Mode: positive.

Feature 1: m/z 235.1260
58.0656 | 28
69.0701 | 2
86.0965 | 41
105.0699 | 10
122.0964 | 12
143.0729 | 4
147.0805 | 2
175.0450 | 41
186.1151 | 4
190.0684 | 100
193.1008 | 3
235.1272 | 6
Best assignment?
C13H19N2S+; most likely C13H18N2S as [M+H]+. No structure assigned. Likely class: Indoles and derivatives. Retention 229 s.
Ranked candidates for C13H18N2S [M+H]+: 0.26 5-MeS-DMT, CSc1ccc2[nH]cc(CCN(C)C)c2c1; 0.07 CSc1[nH]c2ccccc2c1CCN(C)C (in silico); 0.05 N,N-dimethyl-2-(4-methylsulfanyl-1H-indol-3-yl)ethanamine, CSc1cccc2[nH]cc(CCN(C)C)c12; 0.62 none of these
Annotated peaks: 235.1272 C13H19N2S+ (precursor); 190.0684 C11H12NS+ (C2H7N lost); 175.0450 C10H9NS+•; 122.0964 C8H12N+; 105.0699 C8H9+; 86.0965 C5H12N+; 58.0656 C3H8N+

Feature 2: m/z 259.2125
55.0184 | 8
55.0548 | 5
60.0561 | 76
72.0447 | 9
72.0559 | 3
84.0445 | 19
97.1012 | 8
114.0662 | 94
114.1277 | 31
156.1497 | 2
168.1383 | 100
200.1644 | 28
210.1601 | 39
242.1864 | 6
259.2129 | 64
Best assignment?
Composition C12H27N4O2+; not identified further. Likely class: Carboxylic acids and derivatives. Retention 232 s.
Annotated peaks: 259.2129 C12H27N4O2+ (precursor); 242.1864 C12H24N3O2+ (NH3 lost); 210.1601 C11H20N3O+ (CH7NO lost); 200.1644 C11H22NO2+ (CH5N3 lost); 168.1383 C10H18NO+ (C2H9N3O lost); 114.1277 C7H16N+; 114.0662 C4H8N3O+; 97.1012 C7H13+; 84.0445 C4H6NO+; 72.0447 C3H6NO+; 55.0548 C4H7+; 55.0184 C3H3O+

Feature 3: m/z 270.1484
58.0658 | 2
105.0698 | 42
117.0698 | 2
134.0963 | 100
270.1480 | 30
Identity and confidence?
C17H20NO2+; most likely C17H19NO2 as [M+H]+. No structure assigned. Retention 234 s.
Ranked candidates for C17H19NO2 [M+H]+: 0.26 4-[2-(3-phenylprop-2-enylamino)ethyl]benzene-1,2-diol, Oc1ccc(CCNCC=Cc2ccccc2)cc1O; 0.08 3-phenyl-2-(2-phenylethylamino)propanoic acid, O=C(O)C(Cc1ccccc1)NCCc1ccccc1; 0.07 2-phenyl-3-(2-phenylethylamino)propanoic acid, O=C(O)C(CNCCc1ccccc1)c1ccccc1; 0.59 none of these
Annotated peaks: 270.1480 C17H20NO2+ (precursor); 134.0963 C9H12N+; 105.0698 C8H9+

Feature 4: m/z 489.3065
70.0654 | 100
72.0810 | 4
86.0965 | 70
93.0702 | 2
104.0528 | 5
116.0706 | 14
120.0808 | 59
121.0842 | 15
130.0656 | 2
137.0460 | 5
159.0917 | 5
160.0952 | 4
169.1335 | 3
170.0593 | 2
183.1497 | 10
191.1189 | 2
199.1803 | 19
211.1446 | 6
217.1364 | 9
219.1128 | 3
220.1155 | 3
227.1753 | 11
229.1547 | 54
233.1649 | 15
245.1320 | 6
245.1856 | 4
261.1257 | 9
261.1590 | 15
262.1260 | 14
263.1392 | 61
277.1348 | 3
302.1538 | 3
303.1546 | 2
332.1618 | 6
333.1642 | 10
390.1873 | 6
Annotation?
C26H41N4O5+; most likely C26H40N4O5 as [M+H]+. No structure assigned. Likely class: Polypeptides. Retention 235 s.
Annotated peaks: 263.1392 C14H19N2O3+; 261.1590 C15H21N2O2+; 245.1320 C19H17+; 233.1649 C14H21N2O+; 229.1547 C11H21N2O3+; 227.1753 C12H23N2O2+; 211.1446 C11H19N2O2+; 199.1803 C11H23N2O+; 183.1497 C10H19N2O+; 159.0917 C10H11N2+; 137.0460 C5H5N4O+; 120.0808 C8H10N+; 116.0706 C5H10NO2+; 86.0965 C5H12N+; 70.0654 C4H8N+

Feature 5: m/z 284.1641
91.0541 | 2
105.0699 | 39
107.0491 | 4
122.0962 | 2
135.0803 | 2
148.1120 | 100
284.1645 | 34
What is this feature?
C18H22NO2+; most likely C18H21NO2 as [M+H]+. No structure assigned. Retention 236 s.
Annotated peaks: 284.1645 C18H22NO2+ (precursor); 148.1120 C10H14N+; 107.0491 C7H7O+; 105.0699 C8H9+

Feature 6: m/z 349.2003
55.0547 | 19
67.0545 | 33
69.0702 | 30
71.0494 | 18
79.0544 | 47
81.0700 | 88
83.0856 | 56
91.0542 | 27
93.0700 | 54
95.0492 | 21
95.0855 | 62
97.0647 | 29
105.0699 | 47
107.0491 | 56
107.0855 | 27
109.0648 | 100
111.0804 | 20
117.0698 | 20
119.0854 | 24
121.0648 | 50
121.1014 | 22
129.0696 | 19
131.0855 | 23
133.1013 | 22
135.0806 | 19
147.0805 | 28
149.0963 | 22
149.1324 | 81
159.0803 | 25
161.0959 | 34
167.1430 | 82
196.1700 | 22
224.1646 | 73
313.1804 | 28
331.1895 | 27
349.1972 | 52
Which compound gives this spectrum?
No confident match or formula. Retention 237 s.

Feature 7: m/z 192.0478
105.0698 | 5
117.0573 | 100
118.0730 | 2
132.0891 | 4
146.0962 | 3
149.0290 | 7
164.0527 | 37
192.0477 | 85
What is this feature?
C10H10NOS+; most likely C10H9NOS as [M+H]+. No structure assigned. Likely class: Indoles and derivatives. Retention 238 s.
Ranked candidates for C10H9NOS [M+H]+: 0.19 Brassicanal A, CSc1[nH]c2ccccc2c1C=O; 0.11 5-methylsulfanyl-1H-indole-3-carbaldehyde, CSc1ccc2[nH]cc(C=O)c2c1; 0.70 none of these
Annotated peaks: 192.0477 C10H10NOS+ (precursor); 164.0527 C9H10NS+ (CO lost); 117.0573 C8H7N+•; 105.0698 C8H9+ (C2HNOS lost)

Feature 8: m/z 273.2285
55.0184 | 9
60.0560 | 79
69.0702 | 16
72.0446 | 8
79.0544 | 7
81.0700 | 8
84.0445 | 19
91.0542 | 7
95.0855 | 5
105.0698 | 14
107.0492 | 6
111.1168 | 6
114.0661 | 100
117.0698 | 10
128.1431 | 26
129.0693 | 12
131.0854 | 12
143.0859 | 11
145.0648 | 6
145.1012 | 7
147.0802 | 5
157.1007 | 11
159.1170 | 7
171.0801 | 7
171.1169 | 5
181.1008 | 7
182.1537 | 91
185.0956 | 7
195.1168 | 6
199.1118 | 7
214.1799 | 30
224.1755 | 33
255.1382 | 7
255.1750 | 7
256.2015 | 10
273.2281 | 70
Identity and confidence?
Ion C13H29N4O2+; neutral C13H28N4O2, RDBE 2; structure open. Retention 239 s.
Annotated peaks: 273.2281 C13H29N4O2+ (precursor); 256.2015 C13H26N3O2+ (NH3 lost); 224.1755 C12H22N3O+ (CH7NO lost); 214.1799 C12H24NO2+ (CH5N3 lost); 182.1537 C11H20NO+ (C2H9N3O lost); 147.0802 C10H11O+; 145.1012 C11H13+; 145.0648 C10H9O+; 143.0859 C11H11+; 131.0854 C10H11+; 129.0693 C10H9+; 128.1431 C8H18N+; 117.0698 C9H9+; 114.0661 C4H8N3O+; 111.1168 C8H15+; 107.0492 C7H7O+; 105.0698 C8H9+; 95.0855 C7H11+; 91.0542 C7H7+; 84.0445 C4H6NO+; 81.0700 C6H9+; 79.0544 C6H7+; 72.0446 C3H6NO+; 69.0702 C5H9+; 55.0184 C3H3O+

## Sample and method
Source given for the study: environmental samples
Acquired on: Q Exactive
Method: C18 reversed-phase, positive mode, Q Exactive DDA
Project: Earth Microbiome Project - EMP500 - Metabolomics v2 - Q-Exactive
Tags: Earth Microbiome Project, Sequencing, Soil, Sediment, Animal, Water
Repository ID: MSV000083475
